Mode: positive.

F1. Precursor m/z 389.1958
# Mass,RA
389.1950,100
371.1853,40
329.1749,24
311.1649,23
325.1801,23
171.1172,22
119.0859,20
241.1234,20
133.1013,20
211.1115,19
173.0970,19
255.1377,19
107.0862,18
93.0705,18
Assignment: Composition C22H29O6+; not identified further. tR 525 s.
Assigned peaks: 389.1950 C22H29O6+ (precursor); 371.1853 C22H27O5+ (H2O lost); 329.1749 C20H25O4+ (C2H4O2 lost); 325.1801 C21H25O3+ (CH2O2 + H2O lost); 311.1649 C20H23O3+ (C2H6O3 lost); 255.1377 C17H19O2+; 241.1234 C16H17O2+; 211.1115 C15H15O+; 171.1172 C13H15+; 133.1013 C10H13+; 119.0859 C9H11+; 107.0862 C8H11+; 93.0705 C7H9+

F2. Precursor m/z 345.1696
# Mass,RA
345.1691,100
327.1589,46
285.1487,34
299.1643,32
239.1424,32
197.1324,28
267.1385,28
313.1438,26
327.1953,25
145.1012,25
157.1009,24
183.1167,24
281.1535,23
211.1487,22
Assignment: Composition C20H25O5+; not identified further. tR 526 s.
Assigned peaks: 345.1691 C20H25O5+ (precursor); 327.1589 C20H23O4+ (H2O lost); 313.1438 C19H21O4+ (CH4O lost); 299.1643 C19H23O3+ (CH2O2 lost); 285.1487 C18H21O3+ (C2H4O2 lost); 281.1535 C19H21O2+ (CH2O2 + H2O lost); 267.1385 C18H19O2+ (C2H6O3 lost); 211.1487 C16H19+; 197.1324 C15H17+; 183.1167 C14H15+; 157.1009 C12H13+; 145.1012 C11H13+

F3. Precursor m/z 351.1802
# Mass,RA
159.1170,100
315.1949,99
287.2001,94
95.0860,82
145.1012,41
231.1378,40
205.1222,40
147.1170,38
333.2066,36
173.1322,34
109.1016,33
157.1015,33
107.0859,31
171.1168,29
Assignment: Composition C19H27O6+; not identified further. tR 527 s.
Assigned peaks: 231.1378 C15H19O2+; 205.1222 C13H17O2+; 173.1322 C13H17+; 171.1168 C13H15+; 159.1170 C12H15+; 157.1015 C12H13+; 147.1170 C11H15+; 145.1012 C11H13+; 109.1016 C8H13+; 107.0859 C8H11+; 95.0860 C7H11+

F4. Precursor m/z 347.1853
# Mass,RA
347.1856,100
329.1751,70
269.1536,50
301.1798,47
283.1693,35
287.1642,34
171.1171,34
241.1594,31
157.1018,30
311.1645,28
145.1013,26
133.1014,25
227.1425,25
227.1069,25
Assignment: Composition C20H27O5+; not identified further. tR 527 s.
Assigned peaks: 347.1856 C20H27O5+ (precursor); 329.1751 C20H25O4+ (H2O lost); 311.1645 C20H23O3+ (2 H2O lost); 301.1798 C19H25O3+ (CH2O2 lost); 287.1642 C18H23O3+ (C2H4O2 lost); 283.1693 C19H23O2+ (CH2O2 + H2O lost); 269.1536 C18H21O2+ (C2H6O3 lost); 241.1594 C17H21O+; 227.1069 C15H15O2+; 171.1171 C13H15+; 157.1018 C12H13+; 145.1013 C11H13+; 133.1014 C10H13+

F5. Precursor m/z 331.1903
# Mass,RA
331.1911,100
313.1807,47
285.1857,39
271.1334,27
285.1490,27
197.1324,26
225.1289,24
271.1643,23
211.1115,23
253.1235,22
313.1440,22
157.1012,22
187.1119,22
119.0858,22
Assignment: Composition C20H27O4+; not identified further. tR 527 s.
Assigned peaks: 331.1911 C20H27O4+ (precursor); 313.1807 C20H25O3+ (H2O lost); 285.1857 C19H25O2+ (CH2O2 lost); 285.1490 C18H21O3+ (C2H6O lost); 271.1334 C17H19O3+ (C3H8O lost); 253.1235 C17H17O2+ (C3H10O2 lost); 225.1289 C16H17O+; 211.1115 C15H15O+; 197.1324 C15H17+; 187.1119 C13H15O+; 157.1012 C12H13+; 119.0858 C9H11+

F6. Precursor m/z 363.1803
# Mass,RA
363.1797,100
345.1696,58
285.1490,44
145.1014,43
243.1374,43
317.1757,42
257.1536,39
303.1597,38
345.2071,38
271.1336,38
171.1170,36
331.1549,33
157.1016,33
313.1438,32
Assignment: C20H27O6+; most likely C20H26O6 as [M+H]+. No structure assigned. tR 528 s.
Assigned peaks: 363.1797 C20H27O6+ (precursor); 345.1696 C20H25O5+ (H2O lost); 331.1549 C19H23O5+ (CH4O lost); 317.1757 C19H25O4+ (CH2O2 lost); 313.1438 C19H21O4+ (CH6O2 lost); 303.1597 C18H23O4+ (C2H4O2 lost); 285.1490 C18H21O3+ (C2H6O3 lost); 271.1336 C17H19O3+ (C3H8O3 lost); 257.1536 C17H21O2+; 171.1170 C13H15+; 157.1016 C12H13+; 145.1014 C11H13+

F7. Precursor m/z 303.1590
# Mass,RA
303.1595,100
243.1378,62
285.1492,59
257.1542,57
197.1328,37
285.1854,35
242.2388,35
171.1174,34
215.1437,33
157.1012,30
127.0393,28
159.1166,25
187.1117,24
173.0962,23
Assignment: Composition C18H23O4+; not identified further. tR 529 s.
Assigned peaks: 303.1595 C18H23O4+ (precursor); 285.1492 C18H21O3+ (H2O lost); 257.1542 C17H21O2+ (CH2O2 lost); 243.1378 C16H19O2+ (C2H4O2 lost); 215.1437 C15H19O+ (C3H4O3 lost); 197.1328 C15H17+; 187.1117 C13H15O+; 171.1174 C13H15+; 159.1166 C12H15+; 157.1012 C12H13+; 127.0393 C6H7O3+

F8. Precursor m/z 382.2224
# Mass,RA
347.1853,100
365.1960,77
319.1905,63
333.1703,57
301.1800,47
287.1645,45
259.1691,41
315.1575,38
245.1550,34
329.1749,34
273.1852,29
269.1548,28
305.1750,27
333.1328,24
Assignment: C20H32NO6+; most likely C20H28O6 as [M+NH4]+. No structure assigned. tR 530 s.
Assigned peaks: 365.1960 C20H29O6+ (NH3 lost); 347.1853 C20H27O5+ (H2O + NH3 lost); 333.1703 C19H25O5+ (CH7NO lost); 329.1749 C20H25O4+ (2 H2O + NH3 lost); 319.1905 C19H27O4+ (CH5NO2 lost); 305.1750 C18H25O4+ (C2H7NO2 lost); 301.1800 C19H25O3+ (CH7NO3 lost); 287.1645 C18H23O3+ (C2H9NO3 lost); 273.1852 C18H25O2+; 269.1548 C18H21O2+; 259.1691 C17H23O2+; 245.1550 C16H21O2+

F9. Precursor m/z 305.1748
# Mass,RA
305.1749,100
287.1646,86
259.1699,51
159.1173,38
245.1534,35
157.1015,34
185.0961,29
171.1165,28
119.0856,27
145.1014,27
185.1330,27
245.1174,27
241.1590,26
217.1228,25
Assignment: Level 3: related to the [M+H]+ ion of parthenolide, C=C1C(=O)OC2C1CCC(C)=CCCC1(C)OC21, with +C3H4O (+56.0262 Da). So [M+H]+ of C18H24O4. The formula is firmer than the structure. Possibly an in-source product of F8. tR 532 s.
Assigned peaks: 305.1749 C18H25O4+ (precursor); 287.1646 C18H23O3+ (H2O lost); 259.1699 C17H23O2+ (CH2O2 lost); 245.1534 C16H21O2+ (C2H4O2 lost); 245.1174 C15H17O3+ (C3H8O lost); 241.1590 C17H21O+ (CH2O2 + H2O lost); 217.1228 C14H17O2+ (C4H8O2 lost); 185.1330 C14H17+; 185.0961 C13H13O+; 171.1165 C13H15+; 159.1173 C12H15+; 157.1015 C12H13+; 145.1014 C11H13+; 119.0856 C9H11+

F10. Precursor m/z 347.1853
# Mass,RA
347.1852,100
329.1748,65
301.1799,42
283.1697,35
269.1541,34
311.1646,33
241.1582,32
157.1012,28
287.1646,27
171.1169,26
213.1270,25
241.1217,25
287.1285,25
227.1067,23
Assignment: Composition C20H27O5+; not identified further. tR 534 s.
Assigned peaks: 347.1852 C20H27O5+ (precursor); 329.1748 C20H25O4+ (H2O lost); 311.1646 C20H23O3+ (2 H2O lost); 301.1799 C19H25O3+ (CH2O2 lost); 287.1646 C18H23O3+ (C2H4O2 lost); 287.1285 C17H19O4+ (C3H8O lost); 283.1697 C19H23O2+ (CH2O2 + H2O lost); 269.1541 C18H21O2+ (C2H6O3 lost); 227.1067 C15H15O2+; 213.1270 C15H17O+; 171.1169 C13H15+; 157.1012 C12H13+

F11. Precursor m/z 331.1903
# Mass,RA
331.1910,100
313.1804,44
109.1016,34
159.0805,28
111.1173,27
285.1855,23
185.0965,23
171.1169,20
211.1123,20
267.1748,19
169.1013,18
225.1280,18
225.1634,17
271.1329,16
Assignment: Composition C20H27O4+; not identified further. tR 534 s.
Assigned peaks: 331.1910 C20H27O4+ (precursor); 313.1804 C20H25O3+ (H2O lost); 285.1855 C19H25O2+ (CH2O2 lost); 271.1329 C17H19O3+ (C3H8O lost); 267.1748 C19H23O+ (CH2O2 + H2O lost); 225.1280 C16H17O+; 211.1123 C15H15O+; 185.0965 C13H13O+; 171.1169 C13H15+; 169.1013 C13H13+; 159.0805 C11H11O+; 111.1173 C8H15+; 109.1016 C8H13+

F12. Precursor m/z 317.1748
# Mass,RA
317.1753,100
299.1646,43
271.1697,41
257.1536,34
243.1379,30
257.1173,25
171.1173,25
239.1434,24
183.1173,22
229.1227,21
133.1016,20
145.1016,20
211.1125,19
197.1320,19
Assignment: C19H25O4+; most likely C19H24O4 as [M+H]+. No structure assigned. tR 535 s.
Assigned peaks: 317.1753 C19H25O4+ (precursor); 299.1646 C19H23O3+ (H2O lost); 271.1697 C18H23O2+ (CH2O2 lost); 257.1536 C17H21O2+ (C2H4O2 lost); 257.1173 C16H17O3+ (C3H8O lost); 243.1379 C16H19O2+ (C3H6O2 lost); 239.1434 C17H19O+ (C2H6O3 lost); 229.1227 C15H17O2+ (C4H8O2 lost); 211.1125 C15H15O+; 197.1320 C15H17+; 183.1173 C14H15+; 171.1173 C13H15+; 145.1016 C11H13+; 133.1016 C10H13+

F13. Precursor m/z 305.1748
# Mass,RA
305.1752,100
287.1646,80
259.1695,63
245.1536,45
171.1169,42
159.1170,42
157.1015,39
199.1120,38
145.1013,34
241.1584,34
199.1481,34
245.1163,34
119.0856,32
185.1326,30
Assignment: Composition C18H25O4+; not identified further. tR 537 s.
Assigned peaks: 305.1752 C18H25O4+ (precursor); 287.1646 C18H23O3+ (H2O lost); 259.1695 C17H23O2+ (CH2O2 lost); 245.1536 C16H21O2+ (C2H4O2 lost); 241.1584 C17H21O+ (CH2O2 + H2O lost); 199.1481 C15H19+; 199.1120 C14H15O+; 185.1326 C14H17+; 171.1169 C13H15+; 159.1170 C12H15+; 157.1015 C12H13+; 145.1013 C11H13+; 119.0856 C9H11+

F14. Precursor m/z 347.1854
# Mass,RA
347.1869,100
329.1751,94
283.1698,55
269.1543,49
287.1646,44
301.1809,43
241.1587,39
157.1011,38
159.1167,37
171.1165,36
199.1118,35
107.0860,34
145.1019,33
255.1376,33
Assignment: Composition C20H27O5+; not identified further. tR 539 s.
Assigned peaks: 347.1869 C20H27O5+ (precursor); 329.1751 C20H25O4+ (H2O lost); 301.1809 C19H25O3+ (CH2O2 lost); 287.1646 C18H23O3+ (C2H4O2 lost); 283.1698 C19H23O2+ (CH2O2 + H2O lost); 269.1543 C18H21O2+ (C2H6O3 lost); 255.1376 C17H19O2+ (C3H8O3 lost); 241.1587 C17H21O+; 199.1118 C14H15O+; 171.1165 C13H15+; 159.1167 C12H15+; 157.1011 C12H13+; 145.1019 C11H13+; 107.0860 C8H11+

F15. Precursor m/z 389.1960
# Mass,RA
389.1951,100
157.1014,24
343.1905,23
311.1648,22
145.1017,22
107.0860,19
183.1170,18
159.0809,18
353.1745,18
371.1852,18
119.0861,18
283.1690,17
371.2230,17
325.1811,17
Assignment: Composition C22H29O6+; not identified further. tR 541 s.
Assigned peaks: 389.1951 C22H29O6+ (precursor); 371.1852 C22H27O5+ (H2O lost); 353.1745 C22H25O4+ (2 H2O lost); 343.1905 C21H27O4+ (CH2O2 lost); 325.1811 C21H25O3+ (CH2O2 + H2O lost); 311.1648 C20H23O3+ (C2H6O3 lost); 283.1690 C19H23O2+; 183.1170 C14H15+; 159.0809 C11H11O+; 157.1014 C12H13+; 145.1017 C11H13+; 119.0861 C9H11+; 107.0860 C8H11+

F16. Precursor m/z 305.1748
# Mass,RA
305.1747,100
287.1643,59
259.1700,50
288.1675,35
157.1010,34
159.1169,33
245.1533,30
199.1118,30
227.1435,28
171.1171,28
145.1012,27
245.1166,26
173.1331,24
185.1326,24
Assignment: Composition C18H25O4+; not identified further. tR 543 s.
Assigned peaks: 305.1747 C18H25O4+ (precursor); 287.1643 C18H23O3+ (H2O lost); 259.1700 C17H23O2+ (CH2O2 lost); 245.1533 C16H21O2+ (C2H4O2 lost); 227.1435 C16H19O+ (C2H6O3 lost); 199.1118 C14H15O+; 185.1326 C14H17+; 173.1331 C13H17+; 171.1171 C13H15+; 159.1169 C12H15+; 157.1010 C12H13+; 145.1012 C11H13+

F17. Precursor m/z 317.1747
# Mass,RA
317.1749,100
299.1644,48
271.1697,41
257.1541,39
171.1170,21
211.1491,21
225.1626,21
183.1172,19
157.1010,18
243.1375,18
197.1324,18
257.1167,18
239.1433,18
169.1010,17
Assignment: Composition C19H25O4+; not identified further. tR 544 s.
Assigned peaks: 317.1749 C19H25O4+ (precursor); 299.1644 C19H23O3+ (H2O lost); 271.1697 C18H23O2+ (CH2O2 lost); 257.1541 C17H21O2+ (C2H4O2 lost); 239.1433 C17H19O+ (C2H6O3 lost); 211.1491 C16H19+; 197.1324 C15H17+; 183.1172 C14H15+; 171.1170 C13H15+; 169.1010 C13H13+; 157.1010 C12H13+

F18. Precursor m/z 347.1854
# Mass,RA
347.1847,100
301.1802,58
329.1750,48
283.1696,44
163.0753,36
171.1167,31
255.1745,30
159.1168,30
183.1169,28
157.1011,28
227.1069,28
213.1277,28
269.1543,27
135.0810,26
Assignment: Composition C20H27O5+; not identified further. tR 545 s.
Assigned peaks: 347.1847 C20H27O5+ (precursor); 329.1750 C20H25O4+ (H2O lost); 301.1802 C19H25O3+ (CH2O2 lost); 283.1696 C19H23O2+ (CH2O2 + H2O lost); 269.1543 C18H21O2+ (C2H6O3 lost); 255.1745 C18H23O+ (C2H4O4 lost); 227.1069 C15H15O2+; 213.1277 C15H17O+; 183.1169 C14H15+; 171.1167 C13H15+; 163.0753 C10H11O2+; 159.1168 C12H15+; 157.1011 C12H13+; 135.0810 C9H11O+

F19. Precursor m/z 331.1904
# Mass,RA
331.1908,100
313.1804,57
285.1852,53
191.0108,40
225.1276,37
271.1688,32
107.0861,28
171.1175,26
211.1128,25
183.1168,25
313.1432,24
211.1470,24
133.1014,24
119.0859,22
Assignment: Composition C20H27O4+; not identified further. tR 548 s.
Assigned peaks: 331.1908 C20H27O4+ (precursor); 313.1804 C20H25O3+ (H2O lost); 285.1852 C19H25O2+ (CH2O2 lost); 225.1276 C16H17O+; 211.1128 C15H15O+; 183.1168 C14H15+; 171.1175 C13H15+; 133.1014 C10H13+; 119.0859 C9H11+; 107.0861 C8H11+

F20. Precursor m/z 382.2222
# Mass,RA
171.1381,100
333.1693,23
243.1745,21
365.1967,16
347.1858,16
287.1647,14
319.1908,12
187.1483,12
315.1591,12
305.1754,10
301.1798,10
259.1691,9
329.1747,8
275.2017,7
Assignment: C20H32NO6+; most likely C20H28O6 as [M+NH4]+. No structure assigned. tR 549 s.
Assigned peaks: 365.1967 C20H29O6+ (NH3 lost); 347.1858 C20H27O5+ (H2O + NH3 lost); 333.1693 C19H25O5+ (CH7NO lost); 329.1747 C20H25O4+ (2 H2O + NH3 lost); 319.1908 C19H27O4+ (CH5NO2 lost); 315.1591 C19H23O4+ (CH9NO2 lost); 305.1754 C18H25O4+ (C2H7NO2 lost); 301.1798 C19H25O3+ (CH7NO3 lost); 287.1647 C18H23O3+ (C2H9NO3 lost); 275.2017 C18H27O2+; 259.1691 C17H23O2+; 243.1745 C17H23O+; 187.1483 C14H19+; 171.1381 C10H19O2+

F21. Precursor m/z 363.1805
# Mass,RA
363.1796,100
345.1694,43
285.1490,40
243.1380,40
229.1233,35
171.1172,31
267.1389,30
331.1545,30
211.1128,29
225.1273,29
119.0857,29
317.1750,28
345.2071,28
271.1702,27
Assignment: C20H27O6+; most likely C20H26O6 as [M+H]+. No structure assigned. tR 550 s.
Assigned peaks: 363.1796 C20H27O6+ (precursor); 345.1694 C20H25O5+ (H2O lost); 331.1545 C19H23O5+ (CH4O lost); 317.1750 C19H25O4+ (CH2O2 lost); 285.1490 C18H21O3+ (C2H6O3 lost); 271.1702 C18H23O2+ (C2H4O4 lost); 267.1389 C18H19O2+ (C2H8O4 lost); 243.1380 C16H19O2+; 229.1233 C15H17O2+; 225.1273 C16H17O+; 211.1128 C15H15O+; 171.1172 C13H15+; 119.0857 C9H11+

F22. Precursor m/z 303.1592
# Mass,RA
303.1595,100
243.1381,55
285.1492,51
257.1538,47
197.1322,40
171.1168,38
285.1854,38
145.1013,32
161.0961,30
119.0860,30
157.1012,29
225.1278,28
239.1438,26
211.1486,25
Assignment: Composition C18H23O4+; not identified further. tR 551 s.
Assigned peaks: 303.1595 C18H23O4+ (precursor); 285.1492 C18H21O3+ (H2O lost); 257.1538 C17H21O2+ (CH2O2 lost); 243.1381 C16H19O2+ (C2H4O2 lost); 239.1438 C17H19O+ (CH2O2 + H2O lost); 225.1278 C16H17O+ (C2H6O3 lost); 211.1486 C16H19+ (C2H4O4 lost); 197.1322 C15H17+; 171.1168 C13H15+; 161.0961 C11H13O+; 157.1012 C12H13+; 145.1013 C11H13+; 119.0860 C9H11+

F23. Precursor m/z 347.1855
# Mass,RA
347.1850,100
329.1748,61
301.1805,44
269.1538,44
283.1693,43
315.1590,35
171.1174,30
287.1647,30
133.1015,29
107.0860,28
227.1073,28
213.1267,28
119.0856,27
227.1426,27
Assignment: Composition C20H27O5+; not identified further. tR 552 s.
Assigned peaks: 347.1850 C20H27O5+ (precursor); 329.1748 C20H25O4+ (H2O lost); 315.1590 C19H23O4+ (CH4O lost); 301.1805 C19H25O3+ (CH2O2 lost); 287.1647 C18H23O3+ (C2H4O2 lost); 283.1693 C19H23O2+ (CH2O2 + H2O lost); 269.1538 C18H21O2+ (C2H6O3 lost); 227.1073 C15H15O2+; 171.1174 C13H15+; 133.1015 C10H13+; 119.0856 C9H11+; 107.0860 C8H11+

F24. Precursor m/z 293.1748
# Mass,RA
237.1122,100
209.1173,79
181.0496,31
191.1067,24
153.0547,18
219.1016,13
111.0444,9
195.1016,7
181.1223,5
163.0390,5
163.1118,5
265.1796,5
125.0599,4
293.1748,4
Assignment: Composition C17H25O4+; not identified further. tR 553 s.
Assigned peaks: 293.1748 C17H25O4+ (precursor); 265.1796 C16H25O3+ (CO lost); 237.1122 C13H17O4+ (C4H8 lost); 219.1016 C13H15O3+ (C4H10O lost); 209.1173 C12H17O3+ (C5H8O lost); 195.1016 C11H15O3+ (C6H10O lost); 191.1067 C12H15O2+; 181.1223 C11H17O2+; 181.0496 C9H9O4+; 163.1118 C11H15O+; 163.0390 C9H7O3+; 153.0547 C8H9O3+; 125.0599 C7H9O2+; 111.0444 C6H7O2+

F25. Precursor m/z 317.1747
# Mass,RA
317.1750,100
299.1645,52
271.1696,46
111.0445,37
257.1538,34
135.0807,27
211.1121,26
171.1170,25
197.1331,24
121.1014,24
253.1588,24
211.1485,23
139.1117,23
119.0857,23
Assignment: Composition C19H25O4+; not identified further. tR 556 s.
Assigned peaks: 317.1750 C19H25O4+ (precursor); 299.1645 C19H23O3+ (H2O lost); 271.1696 C18H23O2+ (CH2O2 lost); 257.1538 C17H21O2+ (C2H4O2 lost); 253.1588 C18H21O+ (CH2O2 + H2O lost); 211.1485 C16H19+; 211.1121 C15H15O+; 197.1331 C15H17+; 171.1170 C13H15+; 139.1117 C9H15O+; 135.0807 C9H11O+; 121.1014 C9H13+; 119.0857 C9H11+; 111.0445 C6H7O2+

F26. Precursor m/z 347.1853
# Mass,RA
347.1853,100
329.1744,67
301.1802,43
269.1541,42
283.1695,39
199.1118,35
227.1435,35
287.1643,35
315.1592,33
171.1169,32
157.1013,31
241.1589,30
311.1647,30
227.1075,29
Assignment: Composition C20H27O5+; not identified further. tR 558 s.
Assigned peaks: 347.1853 C20H27O5+ (precursor); 329.1744 C20H25O4+ (H2O lost); 315.1592 C19H23O4+ (CH4O lost); 311.1647 C20H23O3+ (2 H2O lost); 301.1802 C19H25O3+ (CH2O2 lost); 287.1643 C18H23O3+ (C2H4O2 lost); 283.1695 C19H23O2+ (CH2O2 + H2O lost); 269.1541 C18H21O2+ (C2H6O3 lost); 241.1589 C17H21O+; 227.1435 C16H19O+; 227.1075 C15H15O2+; 199.1118 C14H15O+; 171.1169 C13H15+; 157.1013 C12H13+

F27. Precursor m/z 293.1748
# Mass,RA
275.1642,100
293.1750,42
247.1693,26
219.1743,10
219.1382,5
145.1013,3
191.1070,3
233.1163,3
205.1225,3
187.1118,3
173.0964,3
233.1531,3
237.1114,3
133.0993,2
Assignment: Level 3: related to the [M+H]+ ion of Terrecyclic Acid, C=C1C(=O)CC2C3CCC(C(=O)O)C12CC3(C)C, with +C2H4O (+44.0262 Da). That gives C17H24O4 ([M+H]+). Treat the relationship as a lead only. tR 559 s.
Assigned peaks: 293.1750 C17H25O4+ (precursor); 275.1642 C17H23O3+ (H2O lost); 247.1693 C16H23O2+ (CH2O2 lost); 219.1743 C15H23O+ (C2H2O3 lost); 219.1382 C14H19O2+ (C3H6O2 lost); 205.1225 C13H17O2+ (C4H8O2 lost); 191.1070 C12H15O2+; 187.1118 C13H15O+; 145.1013 C11H13+

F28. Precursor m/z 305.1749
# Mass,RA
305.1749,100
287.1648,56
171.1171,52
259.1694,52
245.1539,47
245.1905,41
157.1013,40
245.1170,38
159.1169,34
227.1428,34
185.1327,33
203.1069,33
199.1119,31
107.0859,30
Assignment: Composition C18H25O4+; not identified further. tR 560 s.
Assigned peaks: 305.1749 C18H25O4+ (precursor); 287.1648 C18H23O3+ (H2O lost); 259.1694 C17H23O2+ (CH2O2 lost); 245.1539 C16H21O2+ (C2H4O2 lost); 245.1170 C15H17O3+ (C3H8O lost); 227.1428 C16H19O+ (C2H6O3 lost); 203.1069 C13H15O2+; 199.1119 C14H15O+; 185.1327 C14H17+; 171.1171 C13H15+; 159.1169 C12H15+; 157.1013 C12H13+; 107.0859 C8H11+

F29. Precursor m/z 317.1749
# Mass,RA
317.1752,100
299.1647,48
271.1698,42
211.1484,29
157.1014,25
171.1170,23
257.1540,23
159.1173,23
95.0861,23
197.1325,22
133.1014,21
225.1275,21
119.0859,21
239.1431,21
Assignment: Composition C19H25O4+; not identified further. tR 562 s.
Assigned peaks: 317.1752 C19H25O4+ (precursor); 299.1647 C19H23O3+ (H2O lost); 271.1698 C18H23O2+ (CH2O2 lost); 257.1540 C17H21O2+ (C2H4O2 lost); 239.1431 C17H19O+ (C2H6O3 lost); 225.1275 C16H17O+ (C3H8O3 lost); 211.1484 C16H19+; 197.1325 C15H17+; 171.1170 C13H15+; 159.1173 C12H15+; 157.1014 C12H13+; 133.1014 C10H13+; 119.0859 C9H11+; 95.0861 C7H11+

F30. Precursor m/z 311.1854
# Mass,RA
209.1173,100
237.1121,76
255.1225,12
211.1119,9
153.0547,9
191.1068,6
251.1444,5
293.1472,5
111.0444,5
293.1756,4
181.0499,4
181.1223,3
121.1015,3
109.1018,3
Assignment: Ion formula probably C17H27O5+. tR 563 s.
Assigned peaks: 293.1756 C17H25O4+ (H2O lost); 255.1225 C13H19O5+ (C4H8 lost); 237.1121 C13H17O4+ (C4H10O lost); 211.1119 C15H15O+; 209.1173 C12H17O3+; 191.1068 C12H15O2+; 181.0499 C9H9O4+; 153.0547 C8H9O3+; 111.0444 C6H7O2+

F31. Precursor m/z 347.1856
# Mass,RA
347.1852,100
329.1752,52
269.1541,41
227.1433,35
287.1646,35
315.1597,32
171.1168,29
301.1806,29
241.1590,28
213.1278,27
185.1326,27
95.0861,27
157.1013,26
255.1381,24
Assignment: Composition C20H27O5+; not identified further. tR 564 s.
Assigned peaks: 347.1852 C20H27O5+ (precursor); 329.1752 C20H25O4+ (H2O lost); 315.1597 C19H23O4+ (CH4O lost); 301.1806 C19H25O3+ (CH2O2 lost); 287.1646 C18H23O3+ (C2H4O2 lost); 269.1541 C18H21O2+ (C2H6O3 lost); 255.1381 C17H19O2+ (C3H8O3 lost); 241.1590 C17H21O+; 227.1433 C16H19O+; 213.1278 C15H17O+; 185.1326 C14H17+; 171.1168 C13H15+; 157.1013 C12H13+; 95.0861 C7H11+

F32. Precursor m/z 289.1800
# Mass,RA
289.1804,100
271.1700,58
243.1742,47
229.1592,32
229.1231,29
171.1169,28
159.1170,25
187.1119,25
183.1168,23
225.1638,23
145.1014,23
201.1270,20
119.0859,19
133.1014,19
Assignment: Composition C18H25O3+; not identified further. tR 565 s.
Assigned peaks: 289.1804 C18H25O3+ (precursor); 271.1700 C18H23O2+ (H2O lost); 243.1742 C17H23O+ (CH2O2 lost); 229.1592 C16H21O+ (C2H4O2 lost); 229.1231 C15H17O2+ (C3H8O lost); 225.1638 C17H21+ (CH2O2 + H2O lost); 201.1270 C14H17O+ (C4H8O2 lost); 187.1119 C13H15O+; 183.1168 C14H15+; 171.1169 C13H15+; 159.1170 C12H15+; 145.1014 C11H13+; 133.1014 C10H13+; 119.0859 C9H11+

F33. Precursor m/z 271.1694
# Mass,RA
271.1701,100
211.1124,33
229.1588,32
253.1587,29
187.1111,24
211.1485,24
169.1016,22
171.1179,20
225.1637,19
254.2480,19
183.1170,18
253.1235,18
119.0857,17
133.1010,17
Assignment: Composition C18H23O2+; not identified further. tR 566 s.
Assigned peaks: 271.1701 C18H23O2+ (precursor); 253.1587 C18H21O+ (H2O lost); 229.1588 C16H21O+ (C2H2O lost); 225.1637 C17H21+ (CH2O2 lost); 211.1485 C16H19+ (C2H4O2 lost); 211.1124 C15H15O+ (C3H8O lost); 183.1170 C14H15+ (C4H8O2 lost); 171.1179 C13H15+; 169.1016 C13H13+; 133.1010 C10H13+; 119.0857 C9H11+

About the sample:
Source given for the study: environmental samples
Acquired on: Q Exactive
Preparation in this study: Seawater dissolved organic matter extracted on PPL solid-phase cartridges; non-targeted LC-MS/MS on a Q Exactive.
Extract: PPL solid-phase extraction
Setting: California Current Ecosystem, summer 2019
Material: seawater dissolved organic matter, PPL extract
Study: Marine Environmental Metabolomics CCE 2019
